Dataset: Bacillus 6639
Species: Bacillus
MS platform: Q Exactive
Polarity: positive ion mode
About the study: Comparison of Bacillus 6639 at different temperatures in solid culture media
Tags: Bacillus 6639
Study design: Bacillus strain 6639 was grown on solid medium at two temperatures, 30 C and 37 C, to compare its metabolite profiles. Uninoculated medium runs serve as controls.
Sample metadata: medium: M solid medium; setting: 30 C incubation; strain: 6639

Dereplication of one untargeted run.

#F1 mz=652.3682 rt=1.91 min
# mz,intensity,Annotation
314.171,999,C14H24N3O5+
217.119,524,C9H17N2O4+
208.109,232,C10H14N3O2+
634.357,215,C30H48N7O8+ (H2O lost)
652.367,172,C30H50N7O9+ (precursor)
86.097,168,C5H12N+
322.176,149,C16H24N3O4+
339.203,136,C16H27N4O4+
276.170,119,C15H22N3O2+
211.144,83,C11H19N2O2+
180.113,77,C9H14N3O+
207.101,68,C12H15O3+
209.092,66,C10H13N2O3+
183.149,65,C10H19N2O+
296.162,61,
427.256,59,C20H35N4O6+
181.098,59,C9H13N2O2+
321.193,54,C16H25N4O3+
Annotation: C30H50N7O9+; most likely C30H49N7O9 as [M+H]+. No structure assigned. Confidence 0.98.
Structure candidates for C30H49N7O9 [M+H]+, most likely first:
16% CC(C)CC(NC(=O)C1CCCN1C(=O)C(N)CCC(N)=O)C(=O)N1CCCC1C(=O)N1CCCC1C(=O)NC(C(=O)O)C(C)O (in silico)
84% not listed

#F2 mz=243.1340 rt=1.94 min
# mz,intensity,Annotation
86.097,999,C5H12N+
132.102,731,C6H14NO2+
84.045,710,C4H6NO+
197.129,652,C10H17N2O2+ (CH2O2 lost)
243.134,154,C11H19N2O4+ (precursor)
129.066,86,C5H9N2O2+
141.066,74,C6H9N2O2+
Annotation: Composition C11H19N2O4+; not identified further. Class: Carboxylic acids and derivatives. May be an in-source fragment. Confidence 1.00.

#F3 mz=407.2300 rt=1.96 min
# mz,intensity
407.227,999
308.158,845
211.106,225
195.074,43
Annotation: Unknown.

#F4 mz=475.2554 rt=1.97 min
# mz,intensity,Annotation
136.076,999,C8H10NO+
197.129,890,C10H17N2O2+
233.129,797,C13H17N2O2+
169.134,763,C9H17N2O+
116.071,527,C5H10NO2+
279.134,505,C14H19N2O4+
261.123,500,C14H17N2O3+
475.257,465,C24H35N4O6+ (precursor)
360.193,323,C19H26N3O4+
86.097,315,C5H12N+
376.187,210,C19H26N3O5+ (C5H9NO lost)
98.060,102,C5H8NO+
201.124,67,C9H17N2O3+
126.055,54,C6H8NO2+
229.119,52,C10H17N2O4+
247.129,51,C10H19N2O5+
262.108,47,C14H16NO4+
Annotation: C24H35N4O6+; most likely C24H34N4O6 as [M+H]+. No structure assigned. Confidence 1.00.
Structure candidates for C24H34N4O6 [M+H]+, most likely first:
23% CC(C)C(N)C(=O)N1CCCC1C(=O)NC(Cc1ccc(O)cc1)C(=O)N1CCCC1C(=O)O (in silico)
77% not listed

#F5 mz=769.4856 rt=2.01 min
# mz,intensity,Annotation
215.140,999,C10H19N2O3+
385.245,497,
272.160,140,C12H22N3O4+
155.081,137,C7H11N2O2+
86.097,46,C5H12N+
127.086,41,C6H11N2O+
Annotation: Composition C36H65N8O10+; not identified further. Confidence 0.99.
Structure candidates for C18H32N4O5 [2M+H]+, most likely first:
11% CC(C)CC(N)C(=O)NCC(=O)N1CCCC1C(=O)NC(C(=O)O)C(C)C (in silico)
9% CCC(C)C(N)C(=O)NCC(=O)N1CCCC1C(=O)NC(C(=O)O)C(C)C (in silico)
80% not listed

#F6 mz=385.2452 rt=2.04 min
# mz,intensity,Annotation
215.139,999,C10H19N2O3+
155.082,314,C7H11N2O2+
127.087,235,C6H11N2O+
272.160,193,C12H22N3O4+
86.097,155,C5H12N+
169.134,80,C9H17N2O+
385.245,63,C18H33N4O5+ (precursor)
Annotation: Composition C18H33N4O5+; not identified further. Class: Polypeptides. Confidence 1.00.

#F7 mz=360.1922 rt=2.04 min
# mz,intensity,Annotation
217.134,999,C13H17N2O+
245.129,425,C14H17N2O2+
263.139,389,C14H19N2O3+ (C5H7NO lost)
116.071,311,C5H10NO2+
120.081,197,C8H10N+
360.192,196,C19H26N3O4+ (precursor)
Annotation: Composition C19H26N3O4+; not identified further. Class: Polypeptides. Confidence 0.99.

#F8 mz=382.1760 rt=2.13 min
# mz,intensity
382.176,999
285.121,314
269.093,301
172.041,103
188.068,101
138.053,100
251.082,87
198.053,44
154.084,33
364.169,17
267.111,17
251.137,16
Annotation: No confident match or formula.

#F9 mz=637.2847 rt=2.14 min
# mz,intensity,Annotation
350.172,999,C17H24N3O5+
185.092,554,C8H13N2O3+
217.082,390,C8H13N2O5+
157.097,360,C7H13N2O2+
253.118,325,C12H17N2O4+
166.087,141,C9H12NO2+
421.209,136,
189.087,134,C7H13N2O4+
171.077,101,C7H11N2O3+
141.102,101,C7H13N2O+
288.119,99,C11H18N3O6+
169.097,84,C8H13N2O2+
120.081,82,C8H10N+
332.160,80,C17H22N3O4+
167.082,64,C8H11N2O2+
235.108,62,C12H15N2O3+
116.071,59,C5H10NO2+
242.114,46,C10H16N3O4+
Annotation: C28H41N6O11+; most likely C28H40N6O11 as [M+H]+. No structure assigned. Class: Polypeptides. Confidence 0.99.
Structure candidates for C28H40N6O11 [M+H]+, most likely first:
10% CC(NC(=O)C(CC(=O)O)NC(=O)C(N)C(C)O)C(=O)N1CCCC1C(=O)NC(CO)C(=O)NC(Cc1ccccc1)C(=O)O (in silico)
90% not listed

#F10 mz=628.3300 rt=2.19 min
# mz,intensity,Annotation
415.219,999,C18H31N4O7+
284.124,481,C12H18N3O5+
155.082,386,C7H11N2O2+
243.134,197,C11H19N2O4+
186.124,174,C8H16N3O2+
127.087,120,C6H11N2O+
187.071,105,C7H11N2O4+
197.129,98,C10H17N2O2+
86.097,65,C5H12N+
318.167,65,
256.129,63,C11H18N3O4+
102.055,52,C4H8NO2+
302.135,51,C12H20N3O6+
132.102,50,C6H14NO2+
397.209,49,
214.119,42,C9H16N3O3+
159.077,41,C6H11N2O3+
Annotation: C27H46N7O10+; most likely C27H45N7O10 as [M+H]+. No structure assigned. Confidence 0.97.
Structure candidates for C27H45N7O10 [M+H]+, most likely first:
8% CCC(C)C(NC(=O)C(CCC(=O)O)NC(=O)CNC(=O)C1CCCN1C(=O)C(NC(=O)C(N)CC(N)=O)C(C)C)C(=O)O (in silico)
3% CC(C)CC(NC(=O)C(CCC(=O)O)NC(=O)CNC(=O)C1CCCN1C(=O)C(NC(=O)C(N)CC(N)=O)C(C)C)C(=O)O (in silico)
89% not listed

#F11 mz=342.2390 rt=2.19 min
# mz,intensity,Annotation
229.155,999,C11H21N2O3+
342.239,146,C17H32N3O4+ (precursor)
86.097,140,C5H12N+
183.149,121,C10H19N2O+
211.144,103,C11H19N2O2+
Annotation: Putatively diprotin A (C17H31N3O4, [M+H]+): CCC(C)C(N)C(=O)N1CCCC1C(=O)NC(C(=O)O)C(C)CC No standard was run, so an isomer is possible.

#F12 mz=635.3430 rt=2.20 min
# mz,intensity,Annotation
314.171,999,C14H24N3O5+
217.119,562,C9H17N2O4+
86.097,176,C5H12N+
296.160,117,C14H22N3O4+
427.255,75,C20H35N4O6+
341.183,74,C15H25N4O5+
126.055,63,C6H8NO2+
195.113,62,C10H15N2O2+
211.144,56,C11H19N2O2+
419.229,55,
183.149,55,C10H19N2O+
199.108,52,C9H15N2O3+
391.234,52,
617.330,44,C30H45N6O8+ (H2O lost)
98.060,43,C5H8NO+
244.130,40,C10H18N3O4+
Annotation: C30H47N6O9+; most likely C30H46N6O9 as [M+H]+. No structure assigned. Confidence 0.94.
Structure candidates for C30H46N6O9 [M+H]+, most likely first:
13% CC(C)CC(NC(=O)C1CCCN1C(=O)C1CCC(=O)N1)C(=O)N1CCCC1C(=O)N1CCCC1C(=O)NC(C(=O)O)C(C)O (in silico)
3% CCC(C)C(NC(=O)C1CCCN1C(=O)C1CCC(=O)N1)C(=O)N1CCCC1C(=O)N1CCCC1C(=O)NC(C(=O)O)C(C)O (in silico)
84% not listed

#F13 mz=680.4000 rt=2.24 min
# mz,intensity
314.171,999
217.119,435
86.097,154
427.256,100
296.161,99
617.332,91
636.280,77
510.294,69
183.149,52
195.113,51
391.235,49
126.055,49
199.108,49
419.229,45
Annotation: Unknown.

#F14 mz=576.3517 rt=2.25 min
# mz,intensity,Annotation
223.156,999,C11H19N4O+
211.144,983,C11H19N2O2+
251.150,922,C12H19N4O2+
110.071,908,C5H8N3+
183.149,891,C10H19N2O+
326.207,483,C16H28N3O4+
116.071,364,C5H10NO2+
178.134,343,C10H16N3+
576.352,341,C28H46N7O6+ (precursor)
461.287,197,C23H37N6O4+
138.066,113,C6H8N3O+
86.097,108,C5H12N+
206.129,95,C11H16N3O+
229.155,92,C11H21N2O3+
439.290,47,
Annotation: C28H46N7O6+; most likely C28H45N7O6 as [M+H]+. No structure assigned. Confidence 1.00.
Structure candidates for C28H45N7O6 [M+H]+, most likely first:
30% CC(C)CC(NC(=O)C1CCCN1C(=O)C(CC(C)C)NC(=O)C(N)Cc1cnc[nH]1)C(=O)N1CCCC1C(=O)O
4% CC(C)CC(N)C(=O)NC(Cc1cnc[nH]1)C(=O)N1CCCC1C(=O)NC(CC(C)C)C(=O)N1CCCC1C(=O)O (in silico)
66% not listed

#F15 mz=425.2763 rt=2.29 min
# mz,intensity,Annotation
211.144,999,C11H19N2O2+
183.149,585,C10H19N2O+
310.212,509,C16H28N3O3+
169.134,394,C9H17N2O+
425.276,353,C21H37N4O5+ (precursor)
197.129,350,C10H17N2O2+
116.071,306,C5H10NO2+
86.097,164,C5H12N+
215.139,151,C10H19N2O3+
312.192,99,C15H26N3O4+
98.060,62,C5H8NO+
126.055,49,C6H8NO2+
282.218,44,C15H28N3O2+
Annotation: C21H37N4O5+; most likely C21H36N4O5 as [M+H]+. No structure assigned. Confidence 1.00.
Structure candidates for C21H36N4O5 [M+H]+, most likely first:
14% CC(C)CC(N)C(=O)N1CCCC1C(=O)NC(C(=O)N1CCCC1C(=O)O)C(C)C (in silico)
4% CCC(C)C(N)C(=O)N1CCCC1C(=O)NC(C(=O)N1CCCC1C(=O)O)C(C)C (in silico)
82% not listed

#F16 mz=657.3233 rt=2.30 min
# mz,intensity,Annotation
657.323,999,C30H46N6NaO9+ (precursor)
556.275,233,
595.322,140,C29H44N6NaO6+ (CH2O3 lost)
459.221,103,
639.312,44,C30H44N6NaO8+ (H2O lost)
274.153,33,C13H21N3NaO2+
362.169,32,C16H25N3NaO5+
613.295,31,C28H42N6NaO8+ (C2H4O lost)
316.164,24,C15H23N3NaO3+
336.153,20,
510.270,18,
387.238,13,
235.106,12,C10H16N2NaO3+
230.090,12,C10H13N3NaO2+
441.211,10,
344.158,10,
Annotation: C30H46N6NaO9+; most likely C30H46N6O9 as [M+Na]+. No structure assigned. Confidence 1.00.
Structure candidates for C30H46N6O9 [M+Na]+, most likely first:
13% CC(C)CC(NC(=O)C1CCCN1C(=O)C1CCC(=O)N1)C(=O)N1CCCC1C(=O)N1CCCC1C(=O)NC(C(=O)O)C(C)O (in silico)
7% CCC(C)C(NC(=O)C1CCCN1C(=O)C1CCC(=O)N1)C(=O)N1CCCC1C(=O)N1CCCC1C(=O)NC(C(=O)O)C(C)O (in silico)
80% not listed

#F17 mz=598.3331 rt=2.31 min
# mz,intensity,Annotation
598.334,999,C28H45N7NaO6+ (precursor)
501.280,188,C23H38N6NaO5+ (C5H7NO lost)
455.274,127,C22H36N6NaO3+
388.196,116,
291.143,39,C12H20N4NaO3+
132.053,28,C5H7N3Na+
251.137,24,C11H20N2NaO3+
348.191,24,
245.138,19,
387.213,15,
138.052,13,
483.269,13,C23H36N6NaO4+
273.133,12,
554.344,12,C27H45N7NaO4+ (CO2 lost)
570.336,10,C27H45N7NaO5+ (CO lost)
Annotation: C28H45N7NaO6+; most likely C28H45N7O6 as [M+Na]+. No structure assigned. Class: Polypeptides. Confidence 1.00.
Structure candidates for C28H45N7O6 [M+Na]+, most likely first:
30% CC(C)CC(NC(=O)C1CCCN1C(=O)C(CC(C)C)NC(=O)C(N)Cc1cnc[nH]1)C(=O)N1CCCC1C(=O)O
4% CCC(C)C(NC(=O)C1CCCN1C(=O)C(NC(=O)C(N)Cc1cnc[nH]1)C(C)CC)C(=O)N1CCCC1C(=O)O (in silico)
66% not listed

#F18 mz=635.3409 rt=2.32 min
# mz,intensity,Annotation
314.171,999,C14H24N3O5+
217.119,535,C9H17N2O4+
86.097,204,C5H12N+
296.160,125,C14H22N3O4+
427.256,66,C20H35N4O6+
419.229,60,
211.144,60,C11H19N2O2+
126.055,60,C6H8NO2+
391.234,54,
183.149,54,C10H19N2O+
199.108,53,C9H15N2O3+
195.113,49,C10H15N2O2+
98.060,44,C5H8NO+
617.330,43,C30H45N6O8+ (H2O lost)
Annotation: C30H47N6O9+; most likely C30H46N6O9 as [M+H]+. No structure assigned. Confidence 0.94.
Structure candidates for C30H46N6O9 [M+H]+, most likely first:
13% CC(C)CC(NC(=O)C1CCCN1C(=O)C1CCC(=O)N1)C(=O)N1CCCC1C(=O)N1CCCC1C(=O)NC(C(=O)O)C(C)O (in silico)
3% CCC(C)C(NC(=O)C1CCCN1C(=O)C1CCC(=O)N1)C(=O)N1CCCC1C(=O)N1CCCC1C(=O)NC(C(=O)O)C(C)O (in silico)
84% not listed

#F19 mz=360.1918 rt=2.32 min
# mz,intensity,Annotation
217.134,999,C13H17N2O+
245.129,479,C14H17N2O2+
116.071,304,C5H10NO2+
120.081,207,C8H10N+
263.139,114,C14H19N2O3+ (C5H7NO lost)
360.193,40,C19H26N3O4+ (precursor)
Annotation: Composition C19H26N3O4+; not identified further. Class: Polypeptides. Confidence 0.99.

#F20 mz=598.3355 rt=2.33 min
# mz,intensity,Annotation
598.333,999,C28H45N7NaO6+ (precursor)
501.280,223,
388.196,137,C17H27N5NaO4+
455.274,127,C22H36N6NaO3+
291.143,49,C12H20N4NaO3+
132.053,30,C5H7N3Na+
251.136,27,
348.190,25,
387.212,19,C17H28N6NaO3+
245.138,18,
483.270,14,
138.053,14,
273.132,13,
461.273,11,C22H38N4NaO5+
110.072,11,C5H8N3+
554.342,9,C27H45N7NaO4+ (CO2 lost)
Annotation: C28H45N7NaO6+; most likely C28H45N7O6 as [M+Na]+. No structure assigned. Class: Polypeptides. Confidence 1.00.
Structure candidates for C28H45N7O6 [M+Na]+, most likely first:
30% CC(C)CC(NC(=O)C1CCCN1C(=O)C(CC(C)C)NC(=O)C(N)Cc1cnc[nH]1)C(=O)N1CCCC1C(=O)O
4% CCC(C)C(NC(=O)C1CCCN1C(=O)C(NC(=O)C(N)Cc1cnc[nH]1)C(C)CC)C(=O)N1CCCC1C(=O)O (in silico)
66% not listed

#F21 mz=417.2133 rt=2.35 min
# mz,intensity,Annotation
155.082,999,C7H11N2O2+
127.087,857,C6H11N2O+
120.081,389,C8H10N+
302.150,302,C16H20N3O3+
116.071,223,C5H10NO2+
274.155,122,C15H20N3O2+
263.139,87,C14H19N2O3+
417.214,41,C21H29N4O5+ (precursor)
Annotation: C21H29N4O5+; most likely C21H28N4O5 as [M+H]+. No structure assigned. Confidence 0.99.
Structure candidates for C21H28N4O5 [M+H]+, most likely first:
21% NCC(=O)N1CCCC1C(=O)NC(Cc1ccccc1)C(=O)N1CCCC1C(=O)O (in silico)
79% not listed

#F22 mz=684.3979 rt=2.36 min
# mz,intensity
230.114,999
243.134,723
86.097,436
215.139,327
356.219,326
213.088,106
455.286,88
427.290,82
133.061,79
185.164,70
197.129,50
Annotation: No annotation.

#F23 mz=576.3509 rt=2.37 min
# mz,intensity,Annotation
251.150,999,C12H19N4O2+
211.144,913,C11H19N2O2+
110.071,850,C5H8N3+
223.156,843,C11H19N4O+
183.149,812,C10H19N2O+
326.207,543,C16H28N3O4+
116.071,353,C5H10NO2+
178.134,311,C10H16N3+
576.351,285,C28H46N7O6+ (precursor)
461.287,188,C23H37N6O4+
138.066,107,C6H8N3O+
86.097,103,C5H12N+
206.129,74,C11H16N3O+
229.155,66,C11H21N2O3+
439.292,43,C22H39N4O5+
Annotation: C28H46N7O6+; most likely C28H45N7O6 as [M+H]+. No structure assigned. Confidence 1.00.
Structure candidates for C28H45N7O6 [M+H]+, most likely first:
30% CC(C)CC(NC(=O)C1CCCN1C(=O)C(CC(C)C)NC(=O)C(N)Cc1cnc[nH]1)C(=O)N1CCCC1C(=O)O
4% CC(C)CC(N)C(=O)NC(Cc1cnc[nH]1)C(=O)N1CCCC1C(=O)NC(CC(C)C)C(=O)N1CCCC1C(=O)O (in silico)
66% not listed

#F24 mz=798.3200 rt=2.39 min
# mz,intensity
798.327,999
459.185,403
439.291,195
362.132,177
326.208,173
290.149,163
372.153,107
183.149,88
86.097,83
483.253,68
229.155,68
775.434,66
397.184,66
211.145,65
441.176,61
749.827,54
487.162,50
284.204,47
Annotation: Unknown.

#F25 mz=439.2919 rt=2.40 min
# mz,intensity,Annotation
326.207,999,C16H28N3O4+
229.155,931,C11H21N2O3+
211.144,585,C11H19N2O2+
183.149,584,C10H19N2O+
86.097,340,C5H12N+
439.292,199,C22H39N4O5+ (precursor)
98.060,185,C5H8NO+
126.055,155,C6H8NO2+
195.113,43,C10H15N2O2+
Annotation: C22H39N4O5+; most likely C22H38N4O5 as [M+H]+. No structure assigned. Confidence 0.98.
Structure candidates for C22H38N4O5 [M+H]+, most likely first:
9% CC(C)CC(N)C(=O)N1CCCC1C(=O)N1CCCC1C(=O)NC(CC(C)C)C(=O)O
7% CCC(C)C(N)C(=O)N1CCCC1C(=O)N1CCCC1C(=O)NC(CC(C)C)C(=O)O (in silico)
4% CCC(C)C(NC(=O)C1CCCN1C(=O)C1CCCN1C(=O)C(N)CC(C)C)C(=O)O (in silico)
4% CCC(C)C(N)C(=O)N1CCCC1C(=O)N1CCCC1C(=O)NC(C(=O)O)C(C)CC (in silico)
76% not listed

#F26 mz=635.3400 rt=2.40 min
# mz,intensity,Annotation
314.171,999,C14H24N3O5+
217.119,548,C9H17N2O4+
86.097,193,C5H12N+
296.160,121,C14H22N3O4+
427.255,74,C20H35N4O6+
195.113,62,C10H15N2O2+
126.055,60,C6H8NO2+
211.144,56,C11H19N2O2+
419.230,54,
391.235,53,C20H31N4O4+
183.149,51,C10H19N2O+
199.108,48,C9H15N2O3+
98.060,48,C5H8NO+
Annotation: C30H47N6O9+; most likely C30H46N6O9 as [M+H]+. No structure assigned. Confidence 0.94.
Structure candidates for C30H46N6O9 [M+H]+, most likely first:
13% CC(C)CC(NC(=O)C1CCCN1C(=O)C1CCC(=O)N1)C(=O)N1CCCC1C(=O)N1CCCC1C(=O)NC(C(=O)O)C(C)O (in silico)
3% CCC(C)C(NC(=O)C1CCCN1C(=O)C1CCC(=O)N1)C(=O)N1CCCC1C(=O)N1CCCC1C(=O)NC(C(=O)O)C(C)O (in silico)
84% not listed

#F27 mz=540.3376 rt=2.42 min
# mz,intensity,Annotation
183.149,999,C10H19N2O+
427.256,966,C20H35N4O6+
211.144,855,C11H19N2O2+
86.097,480,C5H12N+
540.338,338,C26H46N5O7+ (precursor)
330.202,329,C15H28N3O5+
217.118,204,C9H17N2O4+
98.060,195,C5H8NO+
126.055,179,C6H8NO2+
308.197,143,C16H26N3O3+
312.192,137,C15H26N3O4+
215.140,87,C10H19N2O3+
421.283,85,
195.113,41,C10H15N2O2+
Annotation: C26H46N5O7+; most likely C26H45N5O7 as [M+H]+. No structure assigned. Confidence 1.00.
Structure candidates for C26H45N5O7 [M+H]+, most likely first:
46% CCC(C)C(N)C(=O)N1CCCC1C(=O)N1CCCC1C(=O)NC(CC(C)C)C(=O)NC(C(=O)O)C(C)O
4% CCC(C)C(N)C(=O)N1CCCC1C(=O)N1CCCC1C(=O)NC(C(=O)NC(C(=O)O)C(C)O)C(C)CC (in silico)
3% CC(C)CC(N)C(=O)N1CCCC1C(=O)N1CCCC1C(=O)NC(CC(C)C)C(=O)NC(C(=O)O)C(C)O (in silico)
47% not listed

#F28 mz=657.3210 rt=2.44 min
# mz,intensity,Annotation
657.323,999,C30H46N6NaO9+ (precursor)
556.274,237,C26H39N5NaO7+
595.322,159,C29H44N6NaO6+ (CH2O3 lost)
459.222,115,
362.169,38,
639.313,29,C30H44N6NaO8+ (H2O lost)
613.295,25,C28H42N6NaO8+ (C2H4O lost)
510.270,23,
336.153,22,C14H23N3NaO5+
274.153,18,C13H21N3NaO2+
316.164,12,C15H23N3NaO3+
235.105,10,C10H16N2NaO3+
Annotation: C30H46N6NaO9+; most likely C30H46N6O9 as [M+Na]+. No structure assigned. Confidence 0.99.
Structure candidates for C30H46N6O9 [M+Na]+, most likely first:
13% CC(C)CC(NC(=O)C1CCCN1C(=O)C1CCC(=O)N1)C(=O)N1CCCC1C(=O)N1CCCC1C(=O)NC(C(=O)O)C(C)O (in silico)
7% CCC(C)C(NC(=O)C1CCCN1C(=O)C1CCC(=O)N1)C(=O)N1CCCC1C(=O)N1CCCC1C(=O)NC(C(=O)O)C(C)O (in silico)
80% not listed

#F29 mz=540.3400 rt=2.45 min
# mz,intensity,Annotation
427.256,999,C20H35N4O6+
183.149,920,C10H19N2O+
211.144,896,C11H19N2O2+
86.097,515,C5H12N+
330.203,315,C15H28N3O5+
540.343,263,C26H46N5O7+ (precursor)
98.060,197,C5H8NO+
312.192,153,C15H26N3O4+
126.055,142,C6H8NO2+
229.155,131,C11H21N2O3+
217.118,123,C9H17N2O4+
308.197,123,C16H26N3O3+
169.134,62,C9H17N2O+
421.281,58,C22H37N4O4+
233.151,56,
197.129,52,C10H17N2O2+
215.140,45,C10H19N2O3+
Annotation: C26H46N5O7+; most likely C26H45N5O7 as [M+H]+. No structure assigned. Confidence 0.99.
Structure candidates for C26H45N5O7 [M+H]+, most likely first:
46% CCC(C)C(N)C(=O)N1CCCC1C(=O)N1CCCC1C(=O)NC(CC(C)C)C(=O)NC(C(=O)O)C(C)O
4% CCC(C)C(N)C(=O)N1CCCC1C(=O)N1CCCC1C(=O)NC(C(=O)NC(C(=O)O)C(C)O)C(C)CC (in silico)
3% CC(C)CC(N)C(=O)N1CCCC1C(=O)N1CCCC1C(=O)NC(CC(C)C)C(=O)NC(C(=O)O)C(C)O (in silico)
47% not listed
